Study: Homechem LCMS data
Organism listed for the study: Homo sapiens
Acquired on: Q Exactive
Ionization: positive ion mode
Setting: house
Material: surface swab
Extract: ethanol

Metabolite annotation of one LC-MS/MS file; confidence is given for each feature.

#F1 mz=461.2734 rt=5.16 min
VERY STRONG, > 70 %: m/z 125.096
STRONG, 30–70 %: m/z 97.101 [C7H13+] / 189.112 [C9H17O4+] / 227.127 [C12H19O4+] / 245.138 [C12H21O5+]
MEDIUM, 10–30 %: m/z 83.085 [C6H11+] / 107.085 [C8H11+] / 135.080 / 153.091 [C9H13O2+] / 171.101 [C9H15O3+] / 217.143 [C11H21O4+] / 273.169 [C14H25O5+] / 443.263 [C23H39O8+]
WEAK, ≤ 10 %: m/z 79.054 [C6H7+] / 81.070 [C6H9+] / 93.070 [C7H9+] / 109.101 [C8H13+] / 397.223 [C21H33O7+]
What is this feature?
Likely formula C23H40O9 ([M+H]+, ion C23H41O9+).

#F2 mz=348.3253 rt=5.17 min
VERY STRONG, > 70 %: m/z 119.085 [C9H11+] / 348.325 [C23H42NO+ (precursor)]
MEDIUM, 10–30 %: m/z 91.054 [C7H7+] / 117.070 [C9H9+] / 135.080 / 212.237 [C14H30N+] / 256.263 [C16H34NO+]
WEAK, ≤ 10 %: m/z 83.086 / 97.101 / 120.089 / 162.128 / 180.138 / 183.174 [C12H23O+] / 228.232 [C14H30NO+] / 240.268
Which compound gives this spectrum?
Composition C23H42NO+; not identified further.

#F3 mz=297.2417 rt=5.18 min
VERY STRONG, > 70 %: m/z 81.070 [C6H9+] / 95.085 [C7H11+] / 279.231 [C18H31O2+]
STRONG, 30–70 %: m/z 83.086 [C6H11+] / 93.070 [C7H9+] / 97.101 [C7H13+] / 107.085 [C8H11+] / 109.101 [C8H13+] / 121.101 [C9H13+] / 135.117 [C10H15+]
MEDIUM, 10–30 %: m/z 79.054 [C6H7+] / 97.065 [C6H9O+] / 99.080 [C6H11O+] / 111.080 [C7H11O+] / 123.117 [C9H15+] / 261.221 [C18H29O+] / 279.195 / 297.243 [C18H33O3+ (precursor)]
Which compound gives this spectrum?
Composition C18H33O3+; not identified further.

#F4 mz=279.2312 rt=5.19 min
VERY STRONG, > 70 %: m/z 81.070 [C6H9+] / 95.085 [C7H11+] / 279.231 [C18H31O2+ (precursor)]
STRONG, 30–70 %: m/z 109.101 [C8H13+] / 121.101 [C9H13+]
MEDIUM, 10–30 %: m/z 79.054 [C6H7+] / 85.101 [C6H13+] / 93.070 [C7H9+] / 99.080 [C6H11O+] / 107.085 [C8H11+] / 113.096 [C7H13O+] / 123.117 [C9H15+] / 131.085 [C10H11+] / 133.101 [C10H13+] / 135.117 [C10H15+] / 147.117 [C11H15+] / 149.132 [C11H17+] / 261.220 [C18H29O+]
Identity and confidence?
Composition C18H31O2+; not identified further.

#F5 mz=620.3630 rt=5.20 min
VERY STRONG, > 70 %: m/z 227.127 [C12H19O4+]
STRONG, 30–70 %: m/z 97.101 [C7H13+] / 125.096 / 189.112 [C9H17O4+] / 397.221 [C21H33O7+] / 415.232 [C21H35O8+]
MEDIUM, 10–30 %: m/z 107.085 [C8H11+] / 153.091 [C9H13O2+] / 171.101 [C9H15O3+] / 245.138 [C12H21O5+] / 567.315 [C30H47O10+] / 585.326 [C30H49O11+]
WEAK, ≤ 10 %: m/z 79.054 [C6H7+] / 83.085 [C6H11+] / 135.080 / 143.106 / 379.211 / 549.304 [C30H45O9+]
Which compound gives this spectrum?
Tentative composition C30H54NO12+.

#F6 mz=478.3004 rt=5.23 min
VERY STRONG, > 70 %: m/z 125.096 / 227.128 [C12H19O4+] / 443.263 [C23H39O8+]
STRONG, 30–70 %: m/z 97.101 [C7H13+] / 189.112 [C9H17O4+]
MEDIUM, 10–30 %: m/z 107.085 [C8H11+] / 135.080 / 153.091 [C9H13O2+] / 171.101 [C9H15O3+] / 217.143 [C11H21O4+] / 245.138 [C12H21O5+] / 273.169 [C14H25O5+] / 397.222 [C21H33O7+]
WEAK, ≤ 10 %: m/z 79.054 [C6H7+] / 83.086 [C6H11+] / 93.070 [C7H9+] / 109.101 / 143.106
Which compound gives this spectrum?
Likely formula C23H40O9 ([M+NH4]+, ion C23H44NO9+).
Ranked candidates for C23H40O9 [M+NH4]+: CCOC(=O)CCCCCCCC(=O)OCC(O)COC(=O)CCCCCCCC(=O)O (in silico) (0.08); CCOC(=O)CCCCCCCC(=O)OCC(CO)OC(=O)CCCCCCCC(=O)O (in silico) (0.06); CCOC(=O)CCCCCCCC(=O)OC(CO)COC(=O)CCCCCCCC(=O)O (in silico) (0.03); other (0.83)

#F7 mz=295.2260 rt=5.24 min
VERY STRONG, > 70 %: m/z 81.070 [C6H9+] / 93.070 [C7H9+] / 95.085 [C7H11+] / 277.216 [C18H29O2+] / 295.226 [C18H31O3+ (precursor)]
STRONG, 30–70 %: m/z 79.054 [C6H7+] / 83.049 [C5H7O+] / 83.086 [C6H11+] / 91.054 [C7H7+] / 105.070 [C8H9+] / 107.085 [C8H11+] / 109.101 [C8H13+] / 119.085 [C9H11+] / 121.101 [C9H13+] / 125.096 / 133.101 [C10H13+] / 135.117 [C10H15+]
MEDIUM, 10–30 %: m/z 97.065 [C6H9O+]
Best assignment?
Composition C18H31O3+; not identified further.

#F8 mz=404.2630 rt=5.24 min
VERY STRONG, > 70 %: m/z 125.096 / 189.112 [C9H17O4+] / 369.227 [C20H33O6+]
STRONG, 30–70 %: m/z 97.101 [C7H13+] / 387.237 [C20H35O7+]
MEDIUM, 10–30 %: m/z 83.086 [C6H11+] / 107.085 [C8H11+] / 153.091 [C9H13O2+] / 171.102 [C9H15O3+] / 227.128 [C12H19O4+]
WEAK, ≤ 10 %: m/z 79.054 [C6H7+] / 81.070 [C6H9+] / 109.101 [C8H13+] / 119.085 [C9H11+] / 135.080 / 143.107 [C8H15O2+] / 245.139 [C12H21O5+] / 259.169 [C17H23O2+]
Annotation?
Likely formula C20H34O7 ([M+NH4]+, ion C20H38NO7+).

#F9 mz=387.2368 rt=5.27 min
VERY STRONG, > 70 %: m/z 97.101 [C7H13+] / 125.096 / 189.112 [C9H17O4+]
MEDIUM, 10–30 %: m/z 79.054 [C6H7+] / 81.070 [C6H9+] / 83.085 [C6H11+] / 107.085 [C8H11+] / 153.091 [C9H13O2+] / 171.101 [C9H15O3+] / 227.127 [C12H19O4+] / 369.227 [C20H33O6+] / 387.233 [C20H35O7+ (precursor)]
WEAK, ≤ 10 %: m/z 93.070 [C7H9+] / 95.085 [C7H11+] / 109.101 [C8H13+] / 135.080 / 143.106 [C8H15O2+] / 277.179 [C17H25O3+]
Which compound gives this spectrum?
Composition C20H35O7+; not identified further. Possibly an in-source product of F8.

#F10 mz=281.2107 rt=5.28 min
VERY STRONG, > 70 %: m/z 263.200 [C17H27O2+] / 281.211 [C17H29O3+ (precursor)]
STRONG, 30–70 %: m/z 151.112 [C10H15O+]
MEDIUM, 10–30 %: m/z 81.070 [C6H9+] / 93.070 [C7H9+] / 95.049 [C6H7O+] / 95.085 [C7H11+] / 99.080 [C6H11O+] / 109.101 [C8H13+] / 137.096 [C9H13O+]
WEAK, ≤ 10 %: m/z 79.054 [C6H7+] / 91.054 [C7H7+] / 97.101 [C7H13+] / 107.085 [C8H11+] / 119.085 [C9H11+] / 147.117 [C11H15+] / 149.096 [C10H13O+] / 165.127 [C11H17O+]
Which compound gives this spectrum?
Level 3: related to FA 18:2;O, with -CH4 (-16.0313 Da). Likely C17H28O3, observed as [M+H]+. Treat the relationship as a lead only.

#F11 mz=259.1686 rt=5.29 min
VERY STRONG, > 70 %: m/z 259.169 [C17H23O2+ (precursor)]
STRONG, 30–70 %: m/z 95.085 [C7H11+] / 123.044 [C7H7O2+]
MEDIUM, 10–30 %: m/z 81.034 [C5H5O+] / 93.070 [C7H9+] / 105.033 [C7H5O+] / 179.106 [C11H15O2+] / 203.107 [C13H15O2+]
WEAK, ≤ 10 %: m/z 83.085 [C6H11+] / 99.080 [C6H11O+] / 105.070 [C8H9+] / 131.086 [C10H11+] / 137.060 [C8H9O2+] / 161.096 [C11H13O+] / 165.055 / 171.117 [C13H15+] / 193.122 [C12H17O2+] / 199.111 [C14H15O+]
Which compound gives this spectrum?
Tentative composition C17H23O2+.

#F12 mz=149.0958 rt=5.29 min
VERY STRONG, > 70 %: m/z 121.065 [C8H9O+]
STRONG, 30–70 %: m/z 149.096 [C10H13O+ (precursor)]
MEDIUM, 10–30 %: m/z 91.054 [C7H7+] / 105.033 [C7H5O+] / 109.065 [C7H9O+]
WEAK, ≤ 10 %: m/z 93.070 [C7H9+] / 95.049 / 107.049 [C7H7O+] / 107.085 / 119.060 / 121.101 [C9H13+] / 131.085
Which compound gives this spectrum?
Composition C10H13O+; not identified further.
